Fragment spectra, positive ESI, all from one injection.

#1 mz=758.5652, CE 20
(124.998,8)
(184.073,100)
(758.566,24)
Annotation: [M+H]+ of PC 34:2, C42H80NO8P (rule-based lipid annotation). Only the total of carbons and double bonds is known. It comes off at 12.8 min.
Assigned peaks: 758.566 = C42H81NO8P+ (precursor); 184.073 = C5H15NO4P+

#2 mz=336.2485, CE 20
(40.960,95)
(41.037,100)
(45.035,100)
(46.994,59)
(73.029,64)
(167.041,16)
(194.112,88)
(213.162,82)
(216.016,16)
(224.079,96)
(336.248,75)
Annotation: No confident match or formula. It comes off at 12.9 min.

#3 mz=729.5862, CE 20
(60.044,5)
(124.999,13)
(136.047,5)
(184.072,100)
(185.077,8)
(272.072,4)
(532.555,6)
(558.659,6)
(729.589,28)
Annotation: Fragments are those of a sphingomyelin. Mass fits SM 36:2;O2, C41H81N2O6P, as [M+H]+. Only the total of carbons and double bonds is known. It comes off at 12.8 min.
Assigned peaks: 729.589 = C41H82N2O6P+ (precursor); 184.072 = C5H15NO4P+; 60.044 = C2H6NO+

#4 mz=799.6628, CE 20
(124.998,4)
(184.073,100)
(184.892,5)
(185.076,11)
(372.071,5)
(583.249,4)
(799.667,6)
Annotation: sphingomyelin; SM 41:2;O2; C46H91N2O6P; [M+H]+. Sum composition; the individual chains are not resolved. It comes off at 12.8 min.
Assigned peaks: 799.667 = C46H92N2O6P+ (precursor); 184.073 = C5H15NO4P+

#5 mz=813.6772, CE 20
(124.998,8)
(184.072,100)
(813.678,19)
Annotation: Level 3: SM 42:2;O2 | C47H93N2O6P | [M+H]+. It comes off at 12.7 min.
Assigned peaks: 813.678 = C47H94N2O6P+ (precursor); 184.072 = C5H15NO4P+; 124.998 = C4HN2O3+

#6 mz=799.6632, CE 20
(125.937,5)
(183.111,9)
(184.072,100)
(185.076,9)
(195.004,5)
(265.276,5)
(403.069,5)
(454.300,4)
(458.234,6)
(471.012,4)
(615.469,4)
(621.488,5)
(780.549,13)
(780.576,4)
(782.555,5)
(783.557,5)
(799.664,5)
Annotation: sphingomyelin; SM 41:2;O2; C46H91N2O6P; [M+H]+. It comes off at 12.8 min.
Assigned peaks: 184.072 = C5H15NO4P+

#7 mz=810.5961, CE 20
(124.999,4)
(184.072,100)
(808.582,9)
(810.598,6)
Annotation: C46H85NO8P+; most likely C46H84NO8P as [M+H]+. No structure assigned. Class: Glycerophospholipids. It comes off at 12.8 min.
Assigned peaks: 810.598 = C46H85NO8P+ (precursor); 184.072 = C5H15NO4P+; 124.999 = C2H6O4P+

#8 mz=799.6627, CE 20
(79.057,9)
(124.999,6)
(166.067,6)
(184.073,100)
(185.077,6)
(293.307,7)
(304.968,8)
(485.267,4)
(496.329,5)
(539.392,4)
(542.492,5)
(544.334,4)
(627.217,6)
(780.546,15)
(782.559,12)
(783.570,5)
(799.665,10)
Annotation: Fragments are those of a sphingomyelin. Mass fits SM 41:2;O2, C46H91N2O6P, as [M+H]+. It comes off at 12.7 min.
Assigned peaks: 799.665 = C46H92N2O6P+ (precursor); 184.073 = C5H15NO4P+; 124.999 = C2H6O4P+

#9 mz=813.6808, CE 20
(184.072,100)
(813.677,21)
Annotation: [M+H]+ of SM 42:2;O2, C47H93N2O6P (rule-based lipid annotation). It comes off at 12.7 min.
Assigned peaks: 813.677 = C47H94N2O6P+ (precursor); 184.072 = C5H15NO4P+

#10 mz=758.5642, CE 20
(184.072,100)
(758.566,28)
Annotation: Level 3: PC 34:2 | C42H80NO8P | [M+H]+. Only the total of carbons and double bonds is known. It comes off at 12.8 min.
Assigned peaks: 758.566 = C42H81NO8P+ (precursor); 184.072 = C5H15NO4P+

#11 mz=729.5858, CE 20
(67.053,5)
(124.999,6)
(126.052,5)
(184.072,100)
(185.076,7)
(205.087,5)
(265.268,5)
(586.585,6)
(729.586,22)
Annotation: SM 36:2;O2, C41H81N2O6P, [M+H]+; sphingomyelin by its class-specific fragments. It comes off at 12.8 min.
Assigned peaks: 729.586 = C41H82N2O6P+ (precursor); 184.072 = C5H15NO4P+; 124.999 = C2H6O4P+; 67.053 = C5H7+

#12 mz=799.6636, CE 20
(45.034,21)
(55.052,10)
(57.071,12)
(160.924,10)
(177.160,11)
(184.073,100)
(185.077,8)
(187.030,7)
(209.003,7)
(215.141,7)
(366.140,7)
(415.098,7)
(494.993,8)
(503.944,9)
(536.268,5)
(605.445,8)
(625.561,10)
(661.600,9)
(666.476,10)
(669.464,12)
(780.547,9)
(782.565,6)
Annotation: Fragments are those of a sphingomyelin. Mass fits SM 41:2;O2, C46H91N2O6P, as [M+H]+. Only the total of carbons and double bonds is known. It comes off at 12.7 min.
Assigned peaks: 215.141 = C15H19O+; 184.073 = C5H15NO4P+; 177.160 = C8H21N2O2+; 45.034 = C2H5O+

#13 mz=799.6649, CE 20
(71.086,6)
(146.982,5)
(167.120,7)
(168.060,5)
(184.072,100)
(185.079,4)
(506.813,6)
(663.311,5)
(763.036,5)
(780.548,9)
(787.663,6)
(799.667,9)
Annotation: The ion is C46H92N2O6P+. Class: Sphingolipids. It comes off at 12.9 min.
Assigned peaks: 799.667 = C46H92N2O6P+ (precursor); 184.072 = C5H15NO4P+; 71.086 = C5H11+

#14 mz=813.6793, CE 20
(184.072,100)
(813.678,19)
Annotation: Fragments are those of a sphingomyelin. Mass fits SM 42:2;O2, C47H93N2O6P, as [M+H]+. Only the total of carbons and double bonds is known. It comes off at 12.7 min.
Assigned peaks: 813.678 = C47H94N2O6P+ (precursor); 184.072 = C5H15NO4P+

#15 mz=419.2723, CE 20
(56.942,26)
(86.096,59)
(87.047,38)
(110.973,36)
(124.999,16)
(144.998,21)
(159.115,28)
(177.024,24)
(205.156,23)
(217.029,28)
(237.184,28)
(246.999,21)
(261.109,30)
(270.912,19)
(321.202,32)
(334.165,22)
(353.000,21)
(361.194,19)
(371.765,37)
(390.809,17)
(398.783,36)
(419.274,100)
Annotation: No annotation. It comes off at 12.7 min.

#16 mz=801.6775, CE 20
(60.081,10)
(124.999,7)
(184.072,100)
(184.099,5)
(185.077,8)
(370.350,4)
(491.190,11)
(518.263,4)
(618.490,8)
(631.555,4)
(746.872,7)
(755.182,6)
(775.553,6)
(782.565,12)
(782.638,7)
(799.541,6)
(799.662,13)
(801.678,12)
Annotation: Fragments are those of a sphingomyelin. Mass fits SM 41:1;O2, C46H93N2O6P, as [M+H]+. Sum composition; the individual chains are not resolved. It comes off at 12.8 min.
Assigned peaks: 801.678 = C46H94N2O6P+ (precursor); 184.072 = C5H15NO4P+; 60.081 = C3H10N+

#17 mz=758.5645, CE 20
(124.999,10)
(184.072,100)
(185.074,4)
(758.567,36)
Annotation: [M+H]+ of PC 34:2, C42H80NO8P (rule-based lipid annotation). Sum composition; the individual chains are not resolved. It comes off at 12.8 min.
Assigned peaks: 758.567 = C42H81NO8P+ (precursor); 184.072 = C5H15NO4P+; 124.999 = C2H6O4P+

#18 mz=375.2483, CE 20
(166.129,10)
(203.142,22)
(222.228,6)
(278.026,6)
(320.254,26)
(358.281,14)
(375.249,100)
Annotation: Not annotated. It comes off at 12.7 min.

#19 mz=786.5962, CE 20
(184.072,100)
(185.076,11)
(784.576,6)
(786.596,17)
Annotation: phosphatidylcholine; PC 36:2; C44H84NO8P; [M+H]+. Only the total of carbons and double bonds is known. It comes off at 12.9 min.
Assigned peaks: 786.596 = C44H85NO8P+ (precursor); 184.072 = C5H15NO4P+

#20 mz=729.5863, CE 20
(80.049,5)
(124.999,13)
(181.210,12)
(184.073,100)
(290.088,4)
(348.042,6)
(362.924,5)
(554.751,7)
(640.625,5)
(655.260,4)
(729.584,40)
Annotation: Fragments are those of a sphingomyelin. Mass fits SM 36:2;O2, C41H81N2O6P, as [M+H]+. Sum composition; the individual chains are not resolved. It comes off at 12.8 min.
Assigned peaks: 729.584 = C41H82N2O6P+ (precursor); 184.073 = C5H15NO4P+; 124.999 = C2H6O4P+; 80.049 = C5H6N+

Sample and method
Species: Homo sapiens
MS platform: Bruker TIMS tof MS
Material: urine
Extract: FASP residue (concentrate)
This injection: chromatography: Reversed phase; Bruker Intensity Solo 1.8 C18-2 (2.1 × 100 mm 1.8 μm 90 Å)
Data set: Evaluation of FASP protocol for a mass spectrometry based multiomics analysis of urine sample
